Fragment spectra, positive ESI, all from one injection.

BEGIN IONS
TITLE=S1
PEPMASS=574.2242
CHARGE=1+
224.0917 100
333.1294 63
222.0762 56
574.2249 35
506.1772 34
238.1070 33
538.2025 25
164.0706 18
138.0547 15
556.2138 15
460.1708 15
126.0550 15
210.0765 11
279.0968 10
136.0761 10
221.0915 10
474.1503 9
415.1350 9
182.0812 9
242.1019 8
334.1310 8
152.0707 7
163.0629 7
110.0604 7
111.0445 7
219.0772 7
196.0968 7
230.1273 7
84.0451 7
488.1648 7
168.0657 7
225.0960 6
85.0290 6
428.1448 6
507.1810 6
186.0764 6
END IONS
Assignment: Level 4: C26H29F2N7O6 | [M+H]+. It comes off at 2.3 min.
Peak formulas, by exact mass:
  84.0451 = C4H6NO+
  85.0290 = C4H5O2+
  110.0604 = C6H8NO+
  111.0445 = C6H7O2+
  126.0550 = C6H8NO2+
  136.0761 = C8H10NO+
  138.0547 = C7H8NO2+
  152.0707 = C8H10NO2+
  164.0706 = C9H10NO2+
  168.0657 = C8H10NO3+
  182.0812 = C9H12NO3+
  186.0764 = C8H12NO4+
  210.0765 = C10H12NO4+
  219.0772 = C11H11N2O3+
  230.1273 = C5H17FN5O4+
  279.0968 = C11H13N5O4+•
  428.1448 = C23H16F2N7+ (C3H14O6 lost)
  506.1772 = C25H22F2N7O3+ (CH8O3 lost)
  538.2025 = C26H26F2N7O4+ (2 H2O lost)
  556.2138 = C26H28F2N7O5+ (H2O lost)
  574.2249 = C26H30F2N7O6+ precursor

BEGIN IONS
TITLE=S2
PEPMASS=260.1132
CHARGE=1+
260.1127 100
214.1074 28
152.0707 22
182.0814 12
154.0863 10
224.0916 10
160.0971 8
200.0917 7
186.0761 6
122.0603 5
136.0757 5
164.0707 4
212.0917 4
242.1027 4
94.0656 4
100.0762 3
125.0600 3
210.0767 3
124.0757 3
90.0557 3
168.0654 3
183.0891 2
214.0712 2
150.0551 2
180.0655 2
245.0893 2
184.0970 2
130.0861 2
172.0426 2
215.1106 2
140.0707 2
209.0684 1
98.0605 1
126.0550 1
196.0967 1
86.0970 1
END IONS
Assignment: Likely formula C11H17NO6 ([M+H]+, ion C11H18NO6+). It comes off at 2.2 min.
Peak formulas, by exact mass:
  86.0970 = C5H12N+ (C6H6O6 lost)
  90.0557 = C3H8NO2+ (C8H10O4 lost)
  94.0656 = C6H8N+ (C5H10O6 lost)
  98.0605 = C5H8NO+ (C6H10O5 lost)
  100.0762 = C5H10NO+ (C6H8O5 lost)
  122.0603 = C7H8NO+ (C4H10O5 lost)
  124.0757 = C7H10NO+ (C4H8O5 lost)
  125.0600 = C7H9O2+ (C4H9NO4 lost)
  126.0550 = C6H8NO2+ (C5H10O4 lost)
  130.0861 = C6H12NO2+ (C5H6O4 lost)
  136.0757 = C8H10NO+ (C3H8O5 lost)
  140.0707 = C7H10NO2+ (C4H8O4 lost)
  150.0551 = C8H8NO2+ (C3H10O4 lost)
  152.0707 = C8H10NO2+ (C3H8O4 lost)
  154.0863 = C8H12NO2+ (C3H6O4 lost)
  160.0971 = C7H14NO3+ (C4H4O3 lost)
  164.0707 = C9H10NO2+ (C2H8O4 lost)
  168.0654 = C8H10NO3+ (C3H8O3 lost)
  180.0655 = C9H10NO3+ (C2H8O3 lost)
  182.0814 = C9H12NO3+ (C2H6O3 lost)
  184.0970 = C9H14NO3+ (C2H4O3 lost)
  186.0761 = C8H12NO4+ (C3H6O2 lost)
  196.0967 = C10H14NO3+ (CH2O2 + H2O lost)
  200.0917 = C9H14NO4+ (C2H4O2 lost)
  210.0767 = C10H12NO4+ (CH6O2 lost)
  212.0917 = C10H14NO4+ (CH4O2 lost)
  214.0712 = C9H12NO5+ (C2H6O lost)
  214.1074 = C10H16NO4+ (CH2O2 lost)
  224.0916 = C11H14NO4+ (2 H2O lost)
  242.1027 = C11H16NO5+ (H2O lost)
  260.1127 = C11H18NO6+ precursor

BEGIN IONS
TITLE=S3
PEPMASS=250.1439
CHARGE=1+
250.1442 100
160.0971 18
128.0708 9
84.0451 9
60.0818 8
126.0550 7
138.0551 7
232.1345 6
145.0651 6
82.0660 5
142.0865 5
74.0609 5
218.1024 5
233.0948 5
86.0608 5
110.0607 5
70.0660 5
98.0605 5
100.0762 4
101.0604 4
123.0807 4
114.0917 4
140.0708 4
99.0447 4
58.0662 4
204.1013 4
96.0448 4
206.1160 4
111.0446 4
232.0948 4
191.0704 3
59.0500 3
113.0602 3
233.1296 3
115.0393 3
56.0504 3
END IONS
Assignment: Ion formula C14H20NO3+; adduct and structure open. It comes off at 2.1 min.
Peak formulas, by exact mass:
  56.0504 = C3H6N+ (C11H14O3 lost)
  58.0662 = C3H8N+ (C11H12O3 lost)
  59.0500 = C3H7O+ (C11H13NO2 lost)
  60.0818 = C3H10N+ (C11H10O3 lost)
  70.0660 = C4H8N+ (C10H12O3 lost)
  74.0609 = C3H8NO+ (C11H12O2 lost)
  82.0660 = C5H8N+ (C9H12O3 lost)
  84.0451 = C4H6NO+ (C10H14O2 lost)
  86.0608 = C4H8NO+ (C10H12O2 lost)
  96.0448 = C5H6NO+ (C9H14O2 lost)
  98.0605 = C5H8NO+ (C9H12O2 lost)
  99.0447 = C5H7O2+ (C9H13NO lost)
  100.0762 = C5H10NO+ (C9H10O2 lost)
  101.0604 = C5H9O2+ (C9H11NO lost)
  110.0607 = C6H8NO+ (C8H12O2 lost)
  111.0446 = C6H7O2+ (C8H13NO lost)
  113.0602 = C6H9O2+ (C8H11NO lost)
  114.0917 = C6H12NO+ (C8H8O2 lost)
  115.0393 = C5H7O3+ (C9H13N lost)
  126.0550 = C6H8NO2+ (C8H12O lost)
  128.0708 = C6H10NO2+ (C8H10O lost)
  138.0551 = C7H8NO2+ (C7H12O lost)
  140.0708 = C7H10NO2+ (C7H10O lost)
  142.0865 = C7H12NO2+ (C7H8O lost)
  145.0651 = C10H9O+ (C4H11NO2 lost)
  160.0971 = C7H14NO3+ (C7H6 lost)
  191.0704 = C11H11O3+ (C3H9N lost)
  232.1345 = C14H18NO2+ (H2O lost)
  250.1442 = C14H20NO3+ precursor

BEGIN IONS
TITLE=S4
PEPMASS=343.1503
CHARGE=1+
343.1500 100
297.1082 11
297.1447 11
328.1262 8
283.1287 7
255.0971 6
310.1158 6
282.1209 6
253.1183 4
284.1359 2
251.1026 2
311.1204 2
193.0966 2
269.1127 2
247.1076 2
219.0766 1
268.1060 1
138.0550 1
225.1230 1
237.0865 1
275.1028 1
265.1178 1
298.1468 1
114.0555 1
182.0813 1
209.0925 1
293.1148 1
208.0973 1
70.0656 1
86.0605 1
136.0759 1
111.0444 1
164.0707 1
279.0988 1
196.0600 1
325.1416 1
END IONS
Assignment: Likely formula C15H22N2O7 ([M+H]+, ion C15H23N2O7+). It comes off at 2.1 min.
Peak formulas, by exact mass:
  70.0656 = C4H8N+
  86.0605 = C4H8NO+
  111.0444 = C6H7O2+
  114.0555 = C5H8NO2+
  136.0759 = C8H10NO+
  138.0550 = C7H8NO2+
  164.0707 = C9H10NO2+ (C6H13NO5 lost)
  182.0813 = C9H12NO3+ (C6H11NO4 lost)
  208.0973 = C11H14NO3+ (C4H9NO4 lost)
  209.0925 = C10H13N2O3+ (C5H10O4 lost)
  247.1076 = C13H15N2O3+ (C2H8O4 lost)
  251.1026 = C12H15N2O4+ (C3H8O3 lost)
  253.1183 = C12H17N2O4+ (C3H6O3 lost)
  268.1060 = C12H16N2O5+•
  275.1028 = C14H15N2O4+ (CH8O3 lost)
  279.0988 = C13H15N2O5+ (C2H8O2 lost)
  282.1209 = C13H18N2O5+•
  283.1287 = C13H19N2O5+ (C2H4O2 lost)
  293.1148 = C14H17N2O5+ (CH6O2 lost)
  297.1082 = C13H17N2O6+ (C2H6O lost)
  297.1447 = C14H21N2O5+ (CH2O2 lost)
  310.1158 = C14H18N2O6+•
  325.1416 = C15H21N2O6+ (H2O lost)
  343.1500 = C15H23N2O7+ precursor

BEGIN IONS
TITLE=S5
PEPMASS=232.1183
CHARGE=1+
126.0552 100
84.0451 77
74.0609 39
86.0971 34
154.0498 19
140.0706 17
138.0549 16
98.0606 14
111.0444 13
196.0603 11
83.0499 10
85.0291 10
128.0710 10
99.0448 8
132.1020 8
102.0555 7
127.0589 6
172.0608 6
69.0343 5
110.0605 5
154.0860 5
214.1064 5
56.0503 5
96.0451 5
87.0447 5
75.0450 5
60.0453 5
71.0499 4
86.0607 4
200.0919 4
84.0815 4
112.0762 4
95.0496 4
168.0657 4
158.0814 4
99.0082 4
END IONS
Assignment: Ion formula C10H18NO5+; adduct and structure open. It comes off at 2.3 min.
Peak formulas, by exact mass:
  56.0503 = C3H6N+ (C7H12O5 lost)
  60.0453 = C2H6NO+ (C8H12O4 lost)
  69.0343 = C4H5O+ (C6H13NO4 lost)
  71.0499 = C4H7O+ (C6H11NO4 lost)
  74.0609 = C3H8NO+ (C7H10O4 lost)
  75.0450 = C3H7O2+ (C7H11NO3 lost)
  83.0499 = C5H7O+ (C5H11NO4 lost)
  84.0451 = C4H6NO+ (C6H12O4 lost)
  84.0815 = C5H10N+ (C5H8O5 lost)
  85.0291 = C4H5O2+ (C6H13NO3 lost)
  86.0607 = C4H8NO+ (C6H10O4 lost)
  86.0971 = C5H12N+ (C5H6O5 lost)
  87.0447 = C4H7O2+ (C6H11NO3 lost)
  96.0451 = C5H6NO+ (C5H12O4 lost)
  98.0606 = C5H8NO+ (C5H10O4 lost)
  99.0448 = C5H7O2+ (C5H11NO3 lost)
  102.0555 = C4H8NO2+ (C6H10O3 lost)
  110.0605 = C6H8NO+ (C4H10O4 lost)
  111.0444 = C6H7O2+ (C4H11NO3 lost)
  112.0762 = C6H10NO+ (C4H8O4 lost)
  126.0552 = C6H8NO2+ (C4H10O3 lost)
  128.0710 = C6H10NO2+ (C4H8O3 lost)
  132.1020 = C6H14NO2+ (C4H4O3 lost)
  138.0549 = C7H8NO2+ (C3H10O3 lost)
  140.0706 = C7H10NO2+ (C3H8O3 lost)
  154.0498 = C7H8NO3+ (C3H10O2 lost)
  154.0860 = C8H12NO2+ (C2H6O3 lost)
  172.0608 = C7H10NO4+ (C3H8O lost)
  200.0919 = C9H14NO4+ (CH4O lost)

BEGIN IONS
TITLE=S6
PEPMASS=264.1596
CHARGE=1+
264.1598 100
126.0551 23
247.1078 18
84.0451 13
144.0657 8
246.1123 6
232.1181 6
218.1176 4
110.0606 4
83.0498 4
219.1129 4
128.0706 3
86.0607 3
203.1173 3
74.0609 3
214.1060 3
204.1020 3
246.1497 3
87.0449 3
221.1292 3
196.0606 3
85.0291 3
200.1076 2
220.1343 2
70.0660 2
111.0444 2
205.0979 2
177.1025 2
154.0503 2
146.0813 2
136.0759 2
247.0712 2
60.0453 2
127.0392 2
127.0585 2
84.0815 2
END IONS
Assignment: Ion formula C15H22NO3+; adduct and structure open. It comes off at 2.4 min.
Peak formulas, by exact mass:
  60.0453 = C2H6NO+
  70.0660 = C4H8N+ (C11H14O3 lost)
  74.0609 = C3H8NO+ (C12H14O2 lost)
  83.0498 = C5H7O+ (C10H15NO2 lost)
  84.0451 = C4H6NO+ (C11H16O2 lost)
  84.0815 = C5H10N+ (C10H12O3 lost)
  85.0291 = C4H5O2+ (C11H17NO lost)
  86.0607 = C4H8NO+ (C11H14O2 lost)
  87.0449 = C4H7O2+ (C11H15NO lost)
  110.0606 = C6H8NO+ (C9H14O2 lost)
  111.0444 = C6H7O2+ (C9H15NO lost)
  126.0551 = C6H8NO2+ (C9H14O lost)
  127.0392 = C6H7O3+ (C9H15N lost)
  128.0706 = C6H10NO2+ (C9H12O lost)
  136.0759 = C8H10NO+ (C7H12O2 lost)
  144.0657 = C6H10NO3+ (C9H12 lost)
  146.0813 = C6H12NO3+ (C9H10 lost)
  154.0503 = C7H8NO3+ (C8H14 lost)
  200.1076 = C13H14NO+ (C2H8O2 lost)
  204.1020 = C12H14NO2+ (C3H8O lost)
  218.1176 = C13H16NO2+ (C2H6O lost)
  220.1343 = C13H18NO2+ (C2H4O lost)
  246.1497 = C15H20NO2+ (H2O lost)
  264.1598 = C15H22NO3+ precursor

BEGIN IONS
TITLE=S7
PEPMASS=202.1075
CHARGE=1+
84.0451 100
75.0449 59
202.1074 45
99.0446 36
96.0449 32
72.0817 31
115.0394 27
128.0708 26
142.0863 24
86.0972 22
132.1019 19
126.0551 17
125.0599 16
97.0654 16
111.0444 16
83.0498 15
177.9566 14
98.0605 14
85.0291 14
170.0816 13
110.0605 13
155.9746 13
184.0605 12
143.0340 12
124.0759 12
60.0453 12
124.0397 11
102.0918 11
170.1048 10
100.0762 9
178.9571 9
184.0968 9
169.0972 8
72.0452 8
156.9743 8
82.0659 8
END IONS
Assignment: Ion formula C9H16NO4+; adduct and structure open. It comes off at 2.2 min.
Peak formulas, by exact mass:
  60.0453 = C2H6NO+ (C7H10O3 lost)
  72.0452 = C3H6NO+ (C6H10O3 lost)
  72.0817 = C4H10N+ (C5H6O4 lost)
  75.0449 = C3H7O2+ (C6H9NO2 lost)
  82.0659 = C5H8N+ (C4H8O4 lost)
  83.0498 = C5H7O+ (C4H9NO3 lost)
  84.0451 = C4H6NO+ (C5H10O3 lost)
  85.0291 = C4H5O2+ (C5H11NO2 lost)
  86.0972 = C5H12N+ (C4H4O4 lost)
  96.0449 = C5H6NO+ (C4H10O3 lost)
  97.0654 = C6H9O+ (C3H7NO3 lost)
  98.0605 = C5H8NO+ (C4H8O3 lost)
  99.0446 = C5H7O2+ (C4H9NO2 lost)
  100.0762 = C5H10NO+ (C4H6O3 lost)
  102.0918 = C5H12NO+ (C4H4O3 lost)
  110.0605 = C6H8NO+ (C3H8O3 lost)
  111.0444 = C6H7O2+ (C3H9NO2 lost)
  115.0394 = C5H7O3+ (C4H9NO lost)
  124.0397 = C6H6NO2+ (C3H10O2 lost)
  124.0759 = C7H10NO+ (C2H6O3 lost)
  125.0599 = C7H9O2+ (C2H7NO2 lost)
  126.0551 = C6H8NO2+ (C3H8O2 lost)
  128.0708 = C6H10NO2+ (C3H6O2 lost)
  132.1019 = C6H14NO2+ (C3H2O2 lost)
  142.0863 = C7H12NO2+ (C2H4O2 lost)
  143.0340 = C6H7O4+ (C3H9N lost)
  170.0816 = C8H12NO3+ (CH4O lost)
  184.0968 = C9H14NO3+ (H2O lost)
  202.1074 = C9H16NO4+ precursor

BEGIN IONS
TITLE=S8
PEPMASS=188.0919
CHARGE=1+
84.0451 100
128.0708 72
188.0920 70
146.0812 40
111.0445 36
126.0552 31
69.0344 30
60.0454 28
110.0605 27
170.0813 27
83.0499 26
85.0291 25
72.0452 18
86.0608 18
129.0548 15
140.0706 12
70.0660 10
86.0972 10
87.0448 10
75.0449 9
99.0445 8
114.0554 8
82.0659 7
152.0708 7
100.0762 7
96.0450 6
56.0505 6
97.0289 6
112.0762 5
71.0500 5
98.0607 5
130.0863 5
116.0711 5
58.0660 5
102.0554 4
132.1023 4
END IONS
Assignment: Ion formula C8H14NO4+; adduct and structure open. Likely class: Organooxygen compounds. It comes off at 2.1 min.
Peak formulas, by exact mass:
  56.0505 = C3H6N+ (C5H8O4 lost)
  58.0660 = C3H8N+ (C5H6O4 lost)
  60.0454 = C2H6NO+ (C6H8O3 lost)
  69.0344 = C4H5O+ (C4H9NO3 lost)
  70.0660 = C4H8N+ (C4H6O4 lost)
  71.0500 = C4H7O+ (C4H7NO3 lost)
  72.0452 = C3H6NO+ (C5H8O3 lost)
  75.0449 = C3H7O2+ (C5H7NO2 lost)
  82.0659 = C5H8N+ (C3H6O4 lost)
  83.0499 = C5H7O+ (C3H7NO3 lost)
  84.0451 = C4H6NO+ (C4H8O3 lost)
  85.0291 = C4H5O2+ (C4H9NO2 lost)
  86.0608 = C4H8NO+ (C4H6O3 lost)
  86.0972 = C5H12N+ (C3H2O4 lost)
  87.0448 = C4H7O2+ (C4H7NO2 lost)
  96.0450 = C5H6NO+ (C3H8O3 lost)
  97.0289 = C5H5O2+ (C3H9NO2 lost)
  98.0607 = C5H8NO+ (C3H6O3 lost)
  99.0445 = C5H7O2+ (C3H7NO2 lost)
  100.0762 = C5H10NO+ (C3H4O3 lost)
  102.0554 = C4H8NO2+ (C4H6O2 lost)
  110.0605 = C6H8NO+ (C2H6O3 lost)
  111.0445 = C6H7O2+ (C2H7NO2 lost)
  112.0762 = C6H10NO+ (C2H4O3 lost)
  114.0554 = C5H8NO2+ (C3H6O2 lost)
  116.0711 = C5H10NO2+ (C3H4O2 lost)
  126.0552 = C6H8NO2+ (C2H6O2 lost)
  128.0708 = C6H10NO2+ (C2H4O2 lost)
  129.0548 = C6H9O3+ (C2H5NO lost)
  130.0863 = C6H12NO2+ (C2H2O2 lost)
  140.0706 = C7H10NO2+ (CH4O2 lost)
  146.0812 = C6H12NO3+ (C2H2O lost)
  152.0708 = C8H10NO2+ (2 H2O lost)
  170.0813 = C8H12NO3+ (H2O lost)
  188.0920 = C8H14NO4+ precursor

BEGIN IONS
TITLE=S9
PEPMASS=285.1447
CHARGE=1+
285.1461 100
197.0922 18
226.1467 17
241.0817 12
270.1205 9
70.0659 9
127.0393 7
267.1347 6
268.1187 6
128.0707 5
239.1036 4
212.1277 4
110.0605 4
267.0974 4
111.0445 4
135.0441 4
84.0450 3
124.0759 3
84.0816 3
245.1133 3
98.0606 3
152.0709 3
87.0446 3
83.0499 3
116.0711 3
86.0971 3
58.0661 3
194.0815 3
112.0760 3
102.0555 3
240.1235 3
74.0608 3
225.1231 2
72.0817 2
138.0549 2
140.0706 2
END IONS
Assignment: Ion formula C13H21N2O5+; adduct and structure open. It comes off at 2.3 min.
Peak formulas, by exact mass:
  58.0661 = C3H8N+
  70.0659 = C4H8N+
  72.0817 = C4H10N+
  74.0608 = C3H8NO+
  83.0499 = C5H7O+
  84.0450 = C4H6NO+
  84.0816 = C5H10N+
  86.0971 = C5H12N+ (C8H9NO5 lost)
  87.0446 = C4H7O2+ (C9H14N2O3 lost)
  98.0606 = C5H8NO+ (C8H13NO4 lost)
  102.0555 = C4H8NO2+ (C9H13NO3 lost)
  110.0605 = C6H8NO+ (C7H13NO4 lost)
  111.0445 = C6H7O2+ (C7H14N2O3 lost)
  112.0760 = C6H10NO+ (C7H11NO4 lost)
  116.0711 = C5H10NO2+ (C8H11NO3 lost)
  124.0759 = C7H10NO+ (C6H11NO4 lost)
  127.0393 = C6H7O3+ (C7H14N2O2 lost)
  128.0707 = C6H10NO2+ (C7H11NO3 lost)
  135.0441 = C8H7O2+ (C5H14N2O3 lost)
  138.0549 = C7H8NO2+ (C6H13NO3 lost)
  140.0706 = C7H10NO2+ (C6H11NO3 lost)
  152.0709 = C8H10NO2+ (C5H11NO3 lost)
  194.0815 = C10H12NO3+ (C3H9NO2 lost)
  197.0922 = C9H13N2O3+ (C4H8O2 lost)
  225.1231 = C11H17N2O3+ (C2H4O2 lost)
  239.1036 = C11H15N2O4+ (C2H6O lost)
  240.1235 = C12H18NO4+ (CH3NO lost)
  245.1133 = C10H17N2O5+ (C3H4 lost)
  267.1347 = C13H19N2O4+ (H2O lost)
  268.1187 = C13H18NO5+ (NH3 lost)
  285.1461 = C13H21N2O5+ precursor

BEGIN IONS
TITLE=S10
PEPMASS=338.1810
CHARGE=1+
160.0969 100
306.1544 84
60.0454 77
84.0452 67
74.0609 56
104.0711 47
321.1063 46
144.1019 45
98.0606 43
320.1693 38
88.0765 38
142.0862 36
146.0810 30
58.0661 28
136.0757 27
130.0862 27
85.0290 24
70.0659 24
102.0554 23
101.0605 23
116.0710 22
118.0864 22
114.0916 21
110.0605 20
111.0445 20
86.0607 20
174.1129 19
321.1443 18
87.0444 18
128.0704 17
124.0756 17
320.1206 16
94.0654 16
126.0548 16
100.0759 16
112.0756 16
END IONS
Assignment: Likely formula C14H27NO8 ([M+H]+, ion C14H28NO8+). Likely class: Organooxygen compounds. It comes off at 2.2 min.
Peak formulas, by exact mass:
  58.0661 = C3H8N+
  60.0454 = C2H6NO+
  70.0659 = C4H8N+
  74.0609 = C3H8NO+
  84.0452 = C4H6NO+
  85.0290 = C4H5O2+
  86.0607 = C4H8NO+
  87.0444 = C4H7O2+
  88.0765 = C4H10NO+
  94.0654 = C6H8N+
  98.0606 = C5H8NO+
  100.0759 = C5H10NO+
  101.0605 = C5H9O2+
  102.0554 = C4H8NO2+
  104.0711 = C4H10NO2+
  110.0605 = C6H8NO+
  111.0445 = C6H7O2+
  112.0756 = C6H10NO+
  114.0916 = C6H12NO+
  116.0710 = C5H10NO2+
  118.0864 = C5H12NO2+
  124.0756 = C7H10NO+
  126.0548 = C6H8NO2+
  128.0704 = C6H10NO2+
  130.0862 = C6H12NO2+
  136.0757 = C8H10NO+
  142.0862 = C7H12NO2+ (C7H16O6 lost)
  144.1019 = C7H14NO2+ (C7H14O6 lost)
  146.0810 = C6H12NO3+ (C8H16O5 lost)
  160.0969 = C7H14NO3+ (C7H14O5 lost)
  174.1129 = C8H16NO3+ (C6H12O5 lost)

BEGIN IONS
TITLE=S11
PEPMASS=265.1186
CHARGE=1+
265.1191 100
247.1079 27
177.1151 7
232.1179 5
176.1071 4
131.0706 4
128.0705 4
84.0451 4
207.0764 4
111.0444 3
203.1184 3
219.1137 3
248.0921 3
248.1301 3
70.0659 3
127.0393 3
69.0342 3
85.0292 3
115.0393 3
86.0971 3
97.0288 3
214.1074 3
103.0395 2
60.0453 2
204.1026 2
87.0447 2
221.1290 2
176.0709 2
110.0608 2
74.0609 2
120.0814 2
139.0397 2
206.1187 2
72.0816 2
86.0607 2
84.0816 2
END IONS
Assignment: Likely formula C13H16N2O4 ([M+H]+, ion C13H17N2O4+). It comes off at 2.1 min.
Peak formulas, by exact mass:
  60.0453 = C2H6NO+
  69.0342 = C4H5O+ (C9H12N2O3 lost)
  70.0659 = C4H8N+ (C9H9NO4 lost)
  72.0816 = C4H10N+ (C9H7NO4 lost)
  74.0609 = C3H8NO+ (C10H9NO3 lost)
  84.0451 = C4H6NO+ (C9H11NO3 lost)
  84.0816 = C5H10N+ (C8H7NO4 lost)
  85.0292 = C4H5O2+ (C9H12N2O2 lost)
  86.0607 = C4H8NO+ (C9H9NO3 lost)
  86.0971 = C5H12N+ (C8H5NO4 lost)
  87.0447 = C4H7O2+ (C9H10N2O2 lost)
  97.0288 = C5H5O2+ (C8H12N2O2 lost)
  103.0395 = C4H7O3+ (C9H10N2O lost)
  110.0608 = C6H8NO+ (C7H9NO3 lost)
  111.0444 = C6H7O2+ (C7H10N2O2 lost)
  115.0393 = C5H7O3+ (C8H10N2O lost)
  120.0814 = C8H10N+ (C5H7NO4 lost)
  127.0393 = C6H7O3+ (C7H10N2O lost)
  128.0705 = C6H10NO2+ (C7H7NO2 lost)
  131.0706 = C6H11O3+ (C7H6N2O lost)
  139.0397 = C7H7O3+ (C6H10N2O lost)
  176.0709 = C10H10NO2+ (C3H7NO2 lost)
  176.1071 = C11H14NO+ (C2H3NO3 lost)
  177.1151 = C11H15NO+•
  203.1184 = C12H15N2O+ (CH2O3 lost)
  204.1026 = C12H14NO2+ (CH3NO2 lost)
  206.1187 = C12H16NO2+ (CHNO2 lost)
  207.0764 = C10H11N2O3+ (C3H6O lost)
  219.1137 = C12H15N2O2+ (CH2O2 lost)
  221.1290 = C12H17N2O2+ (CO2 lost)
  247.1079 = C13H15N2O3+ (H2O lost)
  248.0921 = C13H14NO4+ (NH3 lost)
  265.1191 = C13H17N2O4+ precursor

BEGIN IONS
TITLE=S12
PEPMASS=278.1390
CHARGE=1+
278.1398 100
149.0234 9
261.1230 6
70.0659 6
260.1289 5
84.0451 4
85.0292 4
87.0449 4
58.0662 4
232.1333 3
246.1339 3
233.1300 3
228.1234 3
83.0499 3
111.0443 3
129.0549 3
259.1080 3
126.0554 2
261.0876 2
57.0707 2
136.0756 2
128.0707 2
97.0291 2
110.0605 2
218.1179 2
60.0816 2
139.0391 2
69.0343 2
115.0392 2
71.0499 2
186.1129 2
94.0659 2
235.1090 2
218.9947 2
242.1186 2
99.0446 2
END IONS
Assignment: Ion formula C15H20NO4+; adduct and structure open. It comes off at 2.3 min.
Peak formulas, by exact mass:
  57.0707 = C4H9+
  58.0662 = C3H8N+
  60.0816 = C3H10N+
  69.0343 = C4H5O+
  70.0659 = C4H8N+
  71.0499 = C4H7O+
  83.0499 = C5H7O+ (C10H13NO3 lost)
  84.0451 = C4H6NO+ (C11H14O3 lost)
  85.0292 = C4H5O2+ (C11H15NO2 lost)
  87.0449 = C4H7O2+ (C11H13NO2 lost)
  94.0659 = C6H8N+ (C9H12O4 lost)
  97.0291 = C5H5O2+ (C10H15NO2 lost)
  99.0446 = C5H7O2+ (C10H13NO2 lost)
  110.0605 = C6H8NO+ (C9H12O3 lost)
  111.0443 = C6H7O2+ (C9H13NO2 lost)
  115.0392 = C5H7O3+ (C10H13NO lost)
  126.0554 = C6H8NO2+ (C9H12O2 lost)
  128.0707 = C6H10NO2+ (C9H10O2 lost)
  129.0549 = C6H9O3+ (C9H11NO lost)
  136.0756 = C8H10NO+ (C7H10O3 lost)
  139.0391 = C7H7O3+ (C8H13NO lost)
  149.0234 = C8H5O3+ (C7H15NO lost)
  186.1129 = C9H16NO3+ (C6H4O lost)
  218.1179 = C13H16NO2+ (C2H4O2 lost)
  228.1234 = C11H18NO4+ (C4H2 lost)
  232.1333 = C14H18NO2+ (CH2O2 lost)
  242.1186 = C15H16NO2+ (2 H2O lost)
  260.1289 = C15H18NO3+ (H2O lost)
  278.1398 = C15H20NO4+ precursor

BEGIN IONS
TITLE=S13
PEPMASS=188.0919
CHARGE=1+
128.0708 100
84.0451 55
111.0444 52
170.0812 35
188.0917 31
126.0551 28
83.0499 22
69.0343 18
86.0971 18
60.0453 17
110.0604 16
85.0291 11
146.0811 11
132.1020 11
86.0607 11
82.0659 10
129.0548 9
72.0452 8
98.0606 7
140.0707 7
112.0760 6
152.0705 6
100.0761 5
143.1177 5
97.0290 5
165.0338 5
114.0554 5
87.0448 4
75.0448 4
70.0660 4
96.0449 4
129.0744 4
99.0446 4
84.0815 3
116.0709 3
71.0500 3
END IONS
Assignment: Ion formula C8H14NO4+; adduct and structure open. It comes off at 2.3 min.
Peak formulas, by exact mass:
  60.0453 = C2H6NO+ (C6H8O3 lost)
  69.0343 = C4H5O+ (C4H9NO3 lost)
  70.0660 = C4H8N+ (C4H6O4 lost)
  72.0452 = C3H6NO+ (C5H8O3 lost)
  75.0448 = C3H7O2+ (C5H7NO2 lost)
  82.0659 = C5H8N+ (C3H6O4 lost)
  83.0499 = C5H7O+ (C3H7NO3 lost)
  84.0451 = C4H6NO+ (C4H8O3 lost)
  85.0291 = C4H5O2+ (C4H9NO2 lost)
  86.0607 = C4H8NO+ (C4H6O3 lost)
  86.0971 = C5H12N+ (C3H2O4 lost)
  87.0448 = C4H7O2+ (C4H7NO2 lost)
  96.0449 = C5H6NO+ (C3H8O3 lost)
  97.0290 = C5H5O2+ (C3H9NO2 lost)
  98.0606 = C5H8NO+ (C3H6O3 lost)
  100.0761 = C5H10NO+ (C3H4O3 lost)
  110.0604 = C6H8NO+ (C2H6O3 lost)
  111.0444 = C6H7O2+ (C2H7NO2 lost)
  112.0760 = C6H10NO+ (C2H4O3 lost)
  114.0554 = C5H8NO2+ (C3H6O2 lost)
  126.0551 = C6H8NO2+ (C2H6O2 lost)
  128.0708 = C6H10NO2+ (C2H4O2 lost)
  129.0548 = C6H9O3+ (C2H5NO lost)
  132.1020 = C6H14NO2+ (C2O2 lost)
  140.0707 = C7H10NO2+ (CH4O2 lost)
  146.0811 = C6H12NO3+ (C2H2O lost)
  152.0705 = C8H10NO2+ (2 H2O lost)
  170.0812 = C8H12NO3+ (H2O lost)
  188.0917 = C8H14NO4+ precursor

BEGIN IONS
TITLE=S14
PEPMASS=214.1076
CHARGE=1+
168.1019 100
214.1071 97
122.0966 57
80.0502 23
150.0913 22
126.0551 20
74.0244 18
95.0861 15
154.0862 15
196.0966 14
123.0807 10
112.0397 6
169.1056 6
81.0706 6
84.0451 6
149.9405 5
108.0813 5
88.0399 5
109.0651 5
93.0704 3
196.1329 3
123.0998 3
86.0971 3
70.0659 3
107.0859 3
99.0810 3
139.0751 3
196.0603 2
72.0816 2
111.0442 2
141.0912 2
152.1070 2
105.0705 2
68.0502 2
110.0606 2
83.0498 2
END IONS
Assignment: Putatively kainic acid (C10H15NO4, [M+H]+): C=C(C)C1CNC(C(=O)O)C1CC(=O)O. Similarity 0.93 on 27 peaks. It comes off at 2.3 min.
Peak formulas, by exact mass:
  68.0502 = C4H6N+ (C6H10O4 lost)
  74.0244 = C2H4NO2+ (C8H12O2 lost)
  80.0502 = C5H6N+ (C5H10O4 lost)
  81.0706 = C6H9+ (C4H7NO4 lost)
  84.0451 = C4H6NO+ (C6H10O3 lost)
  88.0399 = C3H6NO2+ (C7H10O2 lost)
  93.0704 = C7H9+ (C3H7NO4 lost)
  95.0861 = C7H11+ (C3H5NO4 lost)
  99.0810 = C6H11O+ (C4H5NO3 lost)
  105.0705 = C8H9+ (C2H7NO4 lost)
  107.0859 = C8H11+ (C2H5NO4 lost)
  108.0813 = C7H10N+ (C3H6O4 lost)
  109.0651 = C7H9O+ (C3H7NO3 lost)
  112.0397 = C5H6NO2+ (C5H10O2 lost)
  122.0966 = C8H12N+ (C2H4O4 lost)
  126.0551 = C6H8NO2+ (C4H8O2 lost)
  139.0751 = C8H11O2+ (C2H5NO2 lost)
  141.0912 = C8H13O2+ (C2H3NO2 lost)
  150.0913 = C9H12NO+ (CH2O2 + H2O lost)
  152.1070 = C9H14NO+ (CH2O3 lost)
  154.0862 = C8H12NO2+ (piece *C1C(C(=C)C)CNC1C(=O)O)
  168.1019 = C9H14NO2+ (CH2O2 lost)
  196.0966 = C10H14NO3+ (H2O lost)
  214.1071 = C10H16NO4+ precursor

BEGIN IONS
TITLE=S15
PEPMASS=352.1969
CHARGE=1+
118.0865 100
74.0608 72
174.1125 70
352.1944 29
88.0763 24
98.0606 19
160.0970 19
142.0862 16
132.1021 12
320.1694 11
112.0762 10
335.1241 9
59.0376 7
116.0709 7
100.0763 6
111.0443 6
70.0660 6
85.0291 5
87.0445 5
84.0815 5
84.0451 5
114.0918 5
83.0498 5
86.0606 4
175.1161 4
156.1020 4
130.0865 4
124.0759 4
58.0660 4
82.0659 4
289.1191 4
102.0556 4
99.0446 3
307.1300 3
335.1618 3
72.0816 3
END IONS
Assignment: Likely formula C15H29NO8 ([M+H]+, ion C15H30NO8+). It comes off at 2.3 min.
Peak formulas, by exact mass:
  70.0660 = C4H8N+
  74.0608 = C3H8NO+
  83.0498 = C5H7O+
  84.0451 = C4H6NO+
  84.0815 = C5H10N+
  85.0291 = C4H5O2+
  86.0606 = C4H8NO+
  87.0445 = C4H7O2+
  88.0763 = C4H10NO+
  98.0606 = C5H8NO+
  100.0763 = C5H10NO+
  111.0443 = C6H7O2+
  112.0762 = C6H10NO+
  114.0918 = C6H12NO+
  116.0709 = C5H10NO2+
  118.0865 = C5H12NO2+
  132.1021 = C6H14NO2+
  142.0862 = C7H12NO2+
  156.1020 = C8H14NO2+ (C7H16O6 lost)
  160.0970 = C7H14NO3+ (C8H16O5 lost)
  174.1125 = C8H16NO3+ (C7H14O5 lost)
  352.1944 = C15H30NO8+ precursor

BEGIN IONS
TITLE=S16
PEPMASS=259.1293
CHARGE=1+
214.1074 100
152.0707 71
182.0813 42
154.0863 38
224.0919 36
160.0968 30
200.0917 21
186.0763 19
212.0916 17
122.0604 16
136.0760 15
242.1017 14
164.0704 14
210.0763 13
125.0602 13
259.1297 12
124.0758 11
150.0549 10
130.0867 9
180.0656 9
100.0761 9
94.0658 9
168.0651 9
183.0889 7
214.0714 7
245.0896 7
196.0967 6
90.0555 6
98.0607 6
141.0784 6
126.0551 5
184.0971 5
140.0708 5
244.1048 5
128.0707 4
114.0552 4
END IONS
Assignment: Ion formula C11H19N2O5+; adduct and structure open. It comes off at 2.1 min.
Peak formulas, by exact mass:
  90.0555 = C3H8NO2+ (C8H11NO3 lost)
  94.0658 = C6H8N+ (C5H11NO5 lost)
  98.0607 = C5H8NO+ (C6H11NO4 lost)
  100.0761 = C5H10NO+ (C6H9NO4 lost)
  122.0604 = C7H8NO+ (C4H11NO4 lost)
  124.0758 = C7H10NO+ (C4H9NO4 lost)
  125.0602 = C7H9O2+ (C4H10N2O3 lost)
  126.0551 = C6H8NO2+ (C5H11NO3 lost)
  128.0707 = C6H10NO2+ (C5H9NO3 lost)
  130.0867 = C6H12NO2+ (C5H7NO3 lost)
  136.0760 = C8H10NO+ (C3H9NO4 lost)
  140.0708 = C7H10NO2+ (C4H9NO3 lost)
  150.0549 = C8H8NO2+ (C3H11NO3 lost)
  152.0707 = C8H10NO2+ (C3H9NO3 lost)
  154.0863 = C8H12NO2+ (C3H7NO3 lost)
  160.0968 = C7H14NO3+ (C4H5NO2 lost)
  164.0704 = C9H10NO2+ (C2H9NO3 lost)
  168.0651 = C8H10NO3+ (C3H9NO2 lost)
  180.0656 = C9H10NO3+ (C2H9NO2 lost)
  182.0813 = C9H12NO3+ (C2H7NO2 lost)
  184.0971 = C9H14NO3+ (C2H5NO2 lost)
  186.0763 = C8H12NO4+ (C3H7NO lost)
  196.0967 = C10H14NO3+ (CH5NO2 lost)
  200.0917 = C9H14NO4+ (C2H5NO lost)
  210.0763 = C10H12NO4+ (CH7NO lost)
  212.0916 = C10H14NO4+ (CH5NO lost)
  214.0714 = C9H12NO5+ (C2H7N lost)
  214.1074 = C10H16NO4+ (CH3NO lost)
  224.0919 = C11H14NO4+ (H2O + NH3 lost)
  259.1297 = C11H19N2O5+ precursor

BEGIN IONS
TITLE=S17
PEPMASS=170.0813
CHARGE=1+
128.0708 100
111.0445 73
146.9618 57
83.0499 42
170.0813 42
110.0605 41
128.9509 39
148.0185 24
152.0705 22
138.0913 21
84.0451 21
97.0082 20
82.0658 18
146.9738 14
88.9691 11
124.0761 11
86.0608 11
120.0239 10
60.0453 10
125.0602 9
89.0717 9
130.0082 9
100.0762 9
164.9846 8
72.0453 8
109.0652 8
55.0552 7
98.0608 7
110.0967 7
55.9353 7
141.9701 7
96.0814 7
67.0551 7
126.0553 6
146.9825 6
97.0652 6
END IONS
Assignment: Ion formula C8H12NO3+; adduct and structure open. It comes off at 2.2 min.
Peak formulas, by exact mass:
  55.0552 = C4H7+ (C4H5NO3 lost)
  60.0453 = C2H6NO+ (C6H6O2 lost)
  67.0551 = C5H7+ (C3H5NO3 lost)
  72.0453 = C3H6NO+ (C5H6O2 lost)
  82.0658 = C5H8N+ (C3H4O3 lost)
  83.0499 = C5H7O+ (C3H5NO2 lost)
  84.0451 = C4H6NO+ (C4H6O2 lost)
  86.0608 = C4H8NO+ (C4H4O2 lost)
  96.0814 = C6H10N+ (C2H2O3 lost)
  97.0652 = C6H9O+ (C2H3NO2 lost)
  98.0608 = C5H8NO+ (C3H4O2 lost)
  100.0762 = C5H10NO+ (C3H2O2 lost)
  109.0652 = C7H9O+ (CH3NO2 lost)
  110.0605 = C6H8NO+ (C2H4O2 lost)
  111.0445 = C6H7O2+ (C2H5NO lost)
  124.0761 = C7H10NO+ (CH2O2 lost)
  125.0602 = C7H9O2+ (CH3NO lost)
  126.0553 = C6H8NO2+ (C2H4O lost)
  128.0708 = C6H10NO2+ (C2H2O lost)
  152.0705 = C8H10NO2+ (H2O lost)
  170.0813 = C8H12NO3+ precursor

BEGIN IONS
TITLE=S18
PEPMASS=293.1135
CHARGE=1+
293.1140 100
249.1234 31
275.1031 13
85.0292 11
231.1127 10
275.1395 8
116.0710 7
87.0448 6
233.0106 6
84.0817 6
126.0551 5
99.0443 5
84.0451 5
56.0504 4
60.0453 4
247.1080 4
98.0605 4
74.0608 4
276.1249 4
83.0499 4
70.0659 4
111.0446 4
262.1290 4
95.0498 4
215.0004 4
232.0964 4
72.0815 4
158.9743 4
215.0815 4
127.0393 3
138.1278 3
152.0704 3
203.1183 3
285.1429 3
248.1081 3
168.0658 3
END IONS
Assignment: Ion formula C14H17N2O5+; adduct and structure open. It comes off at 2.3 min.
Peak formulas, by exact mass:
  56.0504 = C3H6N+
  60.0453 = C2H6NO+
  70.0659 = C4H8N+
  72.0815 = C4H10N+
  74.0608 = C3H8NO+
  83.0499 = C5H7O+
  84.0451 = C4H6NO+
  84.0817 = C5H10N+
  85.0292 = C4H5O2+
  87.0448 = C4H7O2+
  95.0498 = C6H7O+ (C8H10N2O4 lost)
  98.0605 = C5H8NO+ (C9H9NO4 lost)
  99.0443 = C5H7O2+ (C9H10N2O3 lost)
  111.0446 = C6H7O2+ (C8H10N2O3 lost)
  116.0710 = C5H10NO2+ (C9H7NO3 lost)
  126.0551 = C6H8NO2+ (C8H9NO3 lost)
  127.0393 = C6H7O3+ (C8H10N2O2 lost)
  152.0704 = C8H10NO2+ (C6H7NO3 lost)
  168.0658 = C8H10NO3+ (C6H7NO2 lost)
  203.1183 = C12H15N2O+ (C2H2O4 lost)
  215.0815 = C12H11N2O2+ (C2H6O3 lost)
  231.1127 = C13H15N2O2+ (CH2O3 lost)
  247.1080 = C13H15N2O3+ (CH2O2 lost)
  249.1234 = C13H17N2O3+ (CO2 lost)
  275.1031 = C14H15N2O4+ (H2O lost)
  293.1140 = C14H17N2O5+ precursor

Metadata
Listed for the study as a whole: Synechococcus, environmental samples
Mass spectrometer: Q Exactive
Material: marine DOM
Method: Neg mode, MS1
Data set: Dissolved organic matter and algal extract Interlab Study 2021
Repository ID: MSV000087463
